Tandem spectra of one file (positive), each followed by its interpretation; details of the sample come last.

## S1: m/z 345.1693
67.054 12 C5H7+
81.033 14 C5H5O+
103.054 14 C8H7+
105.070 8 C8H9+
109.028 9 C6H5O2+
109.101 26 C8H13+
122.036 15 C7H6O2+•
131.049 12 C9H7O+
133.064 12 C9H9O+
135.080 8 C9H11O+
137.059 100 C8H9O2+
137.096 43 C9H13O+
163.075 18 C10H11O2+
165.091 14 C10H13O2+
Identity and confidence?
Composition C20H25O5+; not identified further. Energy setting: 27.5.

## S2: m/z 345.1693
91.054 5 C7H7+
103.054 14 C8H7+
117.070 6 C9H9+
121.065 4 C8H9O+
122.036 5
131.049 21 C9H7O+
137.059 56 C8H9O2+
151.075 17 C9H11O2+
162.067 5
163.075 25 C10H11O2+
175.075 4 C11H11O2+
177.091 100 C11H13O2+
195.101 5 C11H15O3+
221.118 4
Annotation?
Composition C20H25O5+; not identified further. Energy setting: 27.5.

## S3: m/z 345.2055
91.054 16 C7H7+
107.085 16 C8H11+
119.085 27 C9H11+
121.101 15 C9H13+
132.057 14 C9H8O+•
147.080 100 C10H11O+
161.096 29 C11H13O+
185.096 10 C13H13O+
210.103 8
211.111 19 C15H15O+
223.112 10
224.119 11 C16H16O+•
225.127 18 C16H17O+
267.174 42 C19H23O+ loss of C2H6O3
Annotation?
Composition C21H29O4+; not identified further. Energy setting: 27.5.

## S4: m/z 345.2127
70.065 15 C4H8N+
72.081 100 C4H10N+
84.081 12 C5H10N+
86.096 74 C5H12N+
87.055 15 C3H7N2O+
88.039 11 C3H6NO2+
98.023 10 C4H4NO2+
127.086 17 C6H11N2O+
141.102 31 C7H13N2O+
169.097 11 C8H13N2O2+
186.123 25 C8H16N3O2+
200.139 12 C9H18N3O2+
201.123 19 C9H17N2O3+
214.118 15 C9H16N3O3+
What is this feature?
Ion C15H29N4O5+, likely [M+H]+ of C15H28N4O5; structure open. Energy setting: 27.5.
Candidates for C15H28N4O5 [M+H]+, with the chance of each: 11% Asn-Val-Ile, CCC(C)C(NC(=O)C(NC(=O)C(N)CC(N)=O)C(C)C)C(=O)O | 5% Asn-Val-Leu, CC(C)CC(NC(=O)C(NC(=O)C(N)CC(N)=O)C(C)C)C(=O)O | 84% something else

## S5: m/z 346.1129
69.033 4
70.065 15 C4H8N+
72.081 18 C4H10N+
85.028 5 C4H5O2+
86.096 12 C5H12N+
116.070 5 C5H10NO2+
138.055 4 C7H8NO2+
148.039 53 C8H6NO2+
166.050 100 C8H8NO3+
184.060 55 C8H10NO4+
232.139 3
What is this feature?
Ion C14H20NO9+, likely [M+H]+ of C14H19NO9; structure open. Energy setting: 27.5.

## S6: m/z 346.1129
69.033 4
70.065 13 C4H8N+
72.081 18 C4H10N+
85.028 5 C4H5O2+
86.096 10 C5H12N+
116.070 5 C5H10NO2+
138.055 4
148.039 57 C8H6NO2+
166.050 100 C8H8NO3+
184.060 49 C8H10NO4+
232.140 3
What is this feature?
Ion C14H20NO9+, likely [M+H]+ of C14H19NO9; structure open. Energy setting: 27.5.

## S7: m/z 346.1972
55.055 9 C4H7+
72.081 100 C4H10N+
82.065 9 C5H8N+
86.096 50 C5H12N+
88.039 21 C3H6NO2+
98.023 6 C4H4NO2+
127.086 25 C6H11N2O+
128.070 6 C6H10NO2+
141.102 7 C7H13N2O+
142.086 40 C7H12NO2+
169.097 6 C8H13N2O2+
187.107 78 C8H15N2O3+
201.123 20 C9H17N2O3+
215.102 18 C9H15N2O4+
What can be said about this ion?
Ion C15H28N3O6+, likely [M+H]+ of C15H27N3O6; structure open. Class: Polypeptides. Energy setting: 27.5.
Candidates for C15H27N3O6 [M+H]+, with the chance of each: 9% Val-Asp-Ile, CCC(C)C(NC(=O)C(CC(=O)O)NC(=O)C(N)C(C)C)C(=O)O | 7% Val-Asp-Leu, CC(C)CC(NC(=O)C(CC(=O)O)NC(=O)C(N)C(C)C)C(=O)O | 84% something else

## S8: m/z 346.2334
69.070 6 C5H9+
70.065 3
72.081 4 C4H10N+
86.096 100 C5H12N+
199.180 11 C11H23N2O+
227.175 8 C12H23N2O2+
300.122 4
301.125 4
What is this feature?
Ion C16H32N3O5+, likely [M+H]+ of C16H31N3O5; structure open. Class: Polypeptides. Energy setting: 27.5.

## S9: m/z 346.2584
55.055 46 C4H7+
67.054 100 C5H7+
69.070 41 C5H9+
79.054 58 C6H7+
81.070 98 C6H9+
83.085 34 C6H11+
91.054 38 C7H7+
93.070 53 C7H9+
95.085 41 C7H11+
105.070 33 C8H9+
107.085 48 C8H11+
109.101 49 C8H13+
173.117 30 C9H17O3+
275.200 51 C18H27O2+ loss of H9NO3
What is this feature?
Ion C18H36NO5+, likely [M+NH4]+ of C18H32O5; structure open. Energy setting: 27.5.

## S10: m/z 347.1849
55.055 13 C4H7+
56.965 38
79.054 14 C6H7+
91.054 14 C7H7+
105.070 94 C8H9+
121.065 100 C8H9O+
131.085 15 C10H11+
133.064 13 C9H9O+
157.101 17 C12H13+
159.079 13 C11H11O+
173.096 48 C12H13O+
174.103 15 C12H14O+•
301.179 13 C19H25O3+ loss of CH2O2
347.185 72 C20H27O5+ precursor
Which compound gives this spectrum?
Composition C20H27O5+; not identified further. Energy setting: 27.5.

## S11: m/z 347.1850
67.054 34 C5H7+
79.054 27 C6H7+
81.070 50 C6H9+
91.054 17 C7H7+
93.070 27 C7H9+
105.070 22 C8H9+
147.080 32 C10H11O+
171.080 58 C12H11O+
184.088 24 C13H12O+•
185.096 74 C13H13O+
189.091 18 C12H13O2+
199.111 100 C14H15O+
211.111 68 C15H15O+
231.101 62 C14H15O3+
What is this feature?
Composition C20H27O5+; not identified further. Energy setting: 27.5.

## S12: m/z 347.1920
60.045 38 C2H6NO+
70.065 63 C4H8N+
72.081 62 C4H10N+
84.044 71 C4H6NO+
84.081 13 C5H10N+
85.028 25 C4H5O2+
86.096 100 C5H12N+
87.055 16 C3H7N2O+
101.071 12 C4H9N2O+
130.050 66 C5H8NO3+
136.062 53
147.076 53 C5H11N2O3+
173.128 42 C8H17N2O2+
185.092 72 C8H13N2O3+
What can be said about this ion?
Composition C14H27N4O6+; not identified further. Class: Polypeptides. Energy setting: 27.5.

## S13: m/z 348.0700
84.044 7
85.028 9 C4H5O2+
86.096 12
97.028 3 C5H5O2+
98.984 3 H4O4P+
136.062 100 C5H6N5+
348.069 5 C10H15N5O7P+ precursor
Best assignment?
C10H14N5O7P, [M+H]+: 3'-AMP or an isomer (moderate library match). C1(OP(=O)(O)O)C(CO)OC(n2cnc3c(N)ncnc32)C1O Ambiguous: adenosine 5'-monophosphate (Nc1ncnc2c1ncn2C1OC(COP(=O)(O)O)C(O)C1O) fits too. (Nucleosides, nucleotides, and analogues / Ribonucleoside 3'-phosphates). Energy setting: 27.5.

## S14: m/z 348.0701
84.044 5
85.028 9 C4H5O2+
86.096 9
136.062 100 C5H6N5+ protonated adenine
164.995 3 C4H6O5P+
348.069 5 C10H15N5O7P+ precursor
Best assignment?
Level 2: 3'-AMP | C10H14N5O7P | [M+H]+ | Nc1ncnc2c1ncn2C1OC(CO)C(OP(=O)(O)O)C1O. Compound class: Ribonucleoside 3'-phosphates. Energy setting: 27.5.

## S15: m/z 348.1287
69.033 22 C4H5O+
70.065 26
72.081 26
73.028 100 C3H5O2+
84.081 25
85.028 16 C4H5O2+
86.096 24
95.049 16 C6H7O+
110.071 16
123.044 15 C7H7O2+
136.062 30
140.047 94 C7H8O3+•
155.070 32 C8H11O3+
199.060 46 C9H11O5+
Best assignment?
Composition C14H22NO9+; not identified further. Energy setting: 27.5.

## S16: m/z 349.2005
105.070 26 C8H9+
119.085 9 C9H11+
121.064 20 C8H9O+
131.085 100 C10H11+
145.101 23 C11H13+
147.080 8 C10H11O+
157.101 20 C12H13+
159.080 8 C11H11O+
159.117 10 C12H15+
201.128 9 C14H17O+
201.163 44 C15H21+
243.173 14 C17H23O+
303.195 32 C19H27O3+ loss of CH2O2
349.200 15 C20H29O5+ precursor
Identity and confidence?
Composition C20H29O5+; not identified further. Energy setting: 27.5.

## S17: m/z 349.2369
55.054 35 C4H7+
57.034 33 C3H5O+
67.054 66 C5H7+
69.070 46 C5H9+
79.054 54 C6H7+
81.070 71 C6H9+
91.054 52 C7H7+
93.070 62 C7H9+
95.085 42 C7H11+
105.070 57 C8H9+
107.085 33 C8H11+
131.085 35 C10H11+
275.200 100 C18H27O2+ loss of C3H6O2
349.237 60 C21H33O4+ precursor
Which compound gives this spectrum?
Composition C21H33O4+; not identified further. Energy setting: 27.5.

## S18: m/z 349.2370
81.070 21 C6H9+
91.054 26 C7H7+
93.070 24 C7H9+
105.070 50 C8H9+
107.085 51 C8H11+
109.101 20 C8H13+
119.085 100 C9H11+
121.101 30 C9H13+
131.086 24 C10H11+
133.101 43 C10H13+
179.106 51 C11H15O2+
183.117 26 C14H15+
239.180 25 C18H23+
257.189 24 C18H25O+ loss of C3H8O3
What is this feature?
Composition C21H33O4+; not identified further. Energy setting: 27.5.

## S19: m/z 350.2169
69.033 10 C4H5O+
71.049 71 C4H7O+
79.054 9 C6H7+
81.070 100 C6H9+
85.028 55 C4H5O2+
85.065 25 C5H9O+
93.070 29 C7H9+
95.085 20 C7H11+
97.028 12 C5H5O2+
107.085 22 C8H11+
127.039 9 C6H7O3+
135.116 20 C10H15+
137.132 19
145.049 10 C6H9O4+
Annotation?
C16H28O7, [M+NH4]+: 2-[(2E)-4-hydroxy-3,7-dimethylocta-2,6-dienoxy]-6-(hydroxymethyl)oxane-3,4,5-triol or an isomer (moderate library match). CC(C)=CCC(O)C(C)=CCOC1OC(CO)C(O)C(O)C1O. (Prenol lipids). Energy setting: 27.5.

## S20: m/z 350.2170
69.034 5 C4H5O+
70.065 7
71.049 26 C4H7O+
73.065 7 C4H9O+
79.054 7 C6H7+
81.070 37 C6H9+
84.081 6
85.028 6 C4H5O2+
93.070 24 C7H9+
95.086 5 C7H11+
107.085 19 C8H11+
120.081 7
135.117 30 C10H15+
153.127 100 C10H17O+
What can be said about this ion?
Composition C16H32NO7+; not identified further. Energy setting: 27.5.

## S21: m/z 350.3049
55.055 11 C4H7+
60.081 100 C3H10N+
69.070 14 C5H9+
71.086 20 C5H11+
81.070 16 C6H9+
89.060 16
93.070 12 C7H9+
95.085 15 C7H11+
109.065 12 C7H9O+
151.096 12
165.127 15 C11H17O+
252.231 14 C16H30NO+ loss of C6H10O
291.230 16 C19H31O2+ loss of C3H9N
350.305 69 C22H40NO2+ precursor
Annotation?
Ion C22H40NO2+, likely [M+H]+ of C22H39NO2; structure open. Class: Fatty Acyls. Energy setting: 27.5.

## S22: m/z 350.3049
55.055 11 C4H7+
67.054 21 C5H7+
69.070 12 C5H9+
70.029 9 C3H4NO+
70.065 11 C4H8N+
79.054 4 C6H7+
81.070 17 C6H9+
88.076 100 C4H10NO+
89.060 9
95.085 14 C7H11+
109.101 6 C8H13+
114.055 9 C5H8NO2+
179.143 5 C12H19O+
350.305 31 C22H40NO2+ precursor
Annotation?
Ion C22H40NO2+, likely [M+H]+ of C22H39NO2; structure open. Energy setting: 27.5.
Candidates for C22H39NO2 [M+H]+, with the chance of each: 40% 1-morpholin-4-yloctadeca-9,12-dien-1-one, CCCCCC=CCC=CCCCCCCCC(=O)N1CCOCC1 | 60% something else

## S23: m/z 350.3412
55.054 58 C4H7+
57.070 12 C4H9+
67.054 23 C5H7+
69.070 67 C5H9+
71.085 78 C5H11+
81.070 29 C6H9+
83.085 24 C6H11+
88.112 100 C5H14N+
89.059 15
95.085 22 C7H11+
97.101 9 C7H13+
109.101 13 C8H13+
170.153 8 C10H20NO+
350.341 79 C23H44NO+ precursor
Annotation?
*NCCCCC with * = one 18:2 acyl chain, C23H43NO, [M+H]+ (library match). Energy setting: 27.5.

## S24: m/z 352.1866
69.070 12 C5H9+
70.065 41 C4H8N+
72.081 27 C4H10N+
75.055 14 C2H7N2O+
84.044 18 C4H6NO+
84.081 31 C5H10N+
86.096 100 C5H12N+
109.065 11 C7H9O+
110.071 16 C5H8N3+
127.075 12 C7H11O2+
129.102 13 C6H13N2O+
136.075 28 C8H10NO+
143.118 52 C7H15N2O+
165.054 11 C9H9O3+
What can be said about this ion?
Ion C17H26N3O5+, likely [M+H]+ of C17H25N3O5; structure open. Energy setting: 27.5.
Candidates for C17H25N3O5 [M+H]+, with the chance of each: 14% Gly-Leu-Tyr, CC(C)CC(NC(=O)CN)C(=O)NC(Cc1ccc(O)cc1)C(=O)O | 5% Gly-Ile-Tyr, CCC(C)C(NC(=O)CN)C(=O)NC(Cc1ccc(O)cc1)C(=O)O | 81% something else

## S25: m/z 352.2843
55.054 8 C4H7+
62.060 100 C2H8NO+
67.054 8 C5H7+
69.070 8 C5H9+
71.086 8
81.070 15 C6H9+
93.070 8 C7H9+
95.049 6
95.085 11 C7H11+
109.065 21 C7H9O+
165.127 33 C11H17O+
291.231 15 C19H31O2+ loss of C2H7NO
334.273 7 C21H36NO2+ loss of H2O
352.284 40 C21H38NO3+ precursor
What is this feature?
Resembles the [M+H]+ spectrum of NAE 18:3 (m/z 322.2741); the precursor differs by +CH2O. Ion C21H38NO3+, neutral C21H37NO3. Treat the relationship as a lead only. Energy setting: 27.5.

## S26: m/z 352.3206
55.055 16 C4H7+
67.054 6 C5H7+
69.070 14 C5H9+
70.029 8 C3H4NO+
70.065 11 C4H8N+
79.054 4 C6H7+
81.070 6 C6H9+
83.085 9 C6H11+
88.076 100 C4H10NO+
95.085 6 C7H11+
114.055 8 C5H8NO2+
352.320 45 C22H42NO2+ precursor
Which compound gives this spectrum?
Composition C22H42NO2+; not identified further. Energy setting: 27.5.

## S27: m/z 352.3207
55.018 39 C3H3O+
55.055 50 C4H7+
67.054 95 C5H7+
69.070 70 C5H9+
79.054 20 C6H7+
81.070 100 C6H9+
83.085 33 C6H11+
93.070 28 C7H9+
95.085 83 C7H11+
107.085 22 C8H11+
109.101 37 C8H13+
121.101 19 C9H13+
335.294 65 C22H39O2+ loss of NH3
352.320 27 C22H42NO2+ precursor
Annotation?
Composition C22H42NO2+; not identified further. Energy setting: 27.5.

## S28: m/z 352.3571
57.070 7 C4H9+
69.070 5 C5H9+
71.085 2 C5H11+
84.081 2 C5H10N+
86.096 46 C5H12N+
280.730 2
291.021 2
352.357 100 C23H46NO+ precursor
Which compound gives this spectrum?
Ion C23H46NO+, likely [M+H]+ of C23H45NO; structure open. Class: Piperidines. Energy setting: 27.5.
Candidates for C23H45NO [M+H]+, with the chance of each: 13% 1-piperidin-1-yloctadecan-1-one, CCCCCCCCCCCCCCCCCC(=O)N1CCCCC1 (in silico) | 87% something else

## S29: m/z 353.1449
79.054 5
91.054 98
108.012 9
183.035 18 C12H8P+
184.043 5
185.051 10 C12H10P+
261.082 16 C18H14P+ loss of C7H8
262.090 14 C18H15P+•
294.080 15
353.145 100 C25H22P+ precursor
Best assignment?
Putatively Benzyltriphenylphosphonium (C25H22P, [M]+): c1ccc(C[P+](c2ccccc2)(c2ccccc2)c2ccccc2)cc1. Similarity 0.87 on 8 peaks. Energy setting: 27.5.

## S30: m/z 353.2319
57.034 46 C3H5O+
91.054 80 C7H7+
93.070 46 C7H9+
105.070 66 C8H9+
107.085 47 C8H11+
117.069 73 C9H9+
119.085 55 C9H11+
121.101 63 C9H13+
131.085 46 C10H11+
145.101 100 C11H13+
197.133 53
215.143 67
257.189 54 C18H25O+ loss of C2H8O4
303.195 68 C19H27O3+ loss of CH6O2
Identity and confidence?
Ion C20H33O5+, likely [M+H]+ of C20H32O5; structure open. Energy setting: 27.5.
Candidates for C20H32O5 [M+H]+, with the chance of each: 14% Prostaglandin E2, CCCCCC(O)C=CC1C(O)CC(=O)C1CC=CCCCC(=O)O | 86% something else

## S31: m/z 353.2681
67.054 33 C5H7+
69.070 20 C5H9+
71.085 24 C5H11+
79.054 26 C6H7+
81.070 40 C6H9+
91.054 11 C7H7+
93.070 42 C7H9+
95.086 34 C7H11+
97.065 12 C6H9O+
107.085 22 C8H11+
109.065 38 C7H9O+
165.127 52 C11H17O+
291.230 86 C19H31O2+ loss of C2H6O2
353.268 100 C21H37O4+ precursor
Annotation?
Ion C21H37O4+, likely [M+H]+ of C21H36O4; structure open. Class: Fatty Acyls. Energy setting: 27.5.
Candidates for C21H36O4 [M+H]+, with the chance of each: 10% CCCCCc1cc(C)c(CCCCCCCCC(=O)OCCO)o1 (in silico) | 3% CCCCc1oc(CCCCCCCCC(=O)OCCO)c(C)c1C (in silico) | 87% something else

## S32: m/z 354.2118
55.054 12 C4H7+
61.029 3
69.034 5 C4H5O+
69.070 100 C5H9+
85.028 19 C4H5O2+
97.028 4 C5H5O2+
111.117 19 C8H15+
157.122 15 C9H17O2+
175.133 24 C9H19O3+
Identity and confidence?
Ion C15H32NO8+, likely [M+NH4]+ of C15H28O8; structure open. Energy setting: 27.5.

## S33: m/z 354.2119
55.054 8 C4H7+
69.033 5 C4H5O+
69.070 100 C5H9+
70.065 9
72.081 3
84.081 5
85.028 14 C4H5O2+
86.096 7
110.071 4
111.117 48 C8H15+
121.101 6 C9H13+
127.039 3
139.112 38 C9H15O+
157.122 48 C9H17O2+
Identity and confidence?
Ion C15H32NO8+, likely [M+NH4]+ of C15H28O8; structure open. Class: Fatty Acyls. Energy setting: 27.5.

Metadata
Species named by the depositors: Manihot esculenta
Mass spectrometer: Q Exactive
Project: Reference metabolome of Manihot esculenta, several tissues, redundant spectra removed
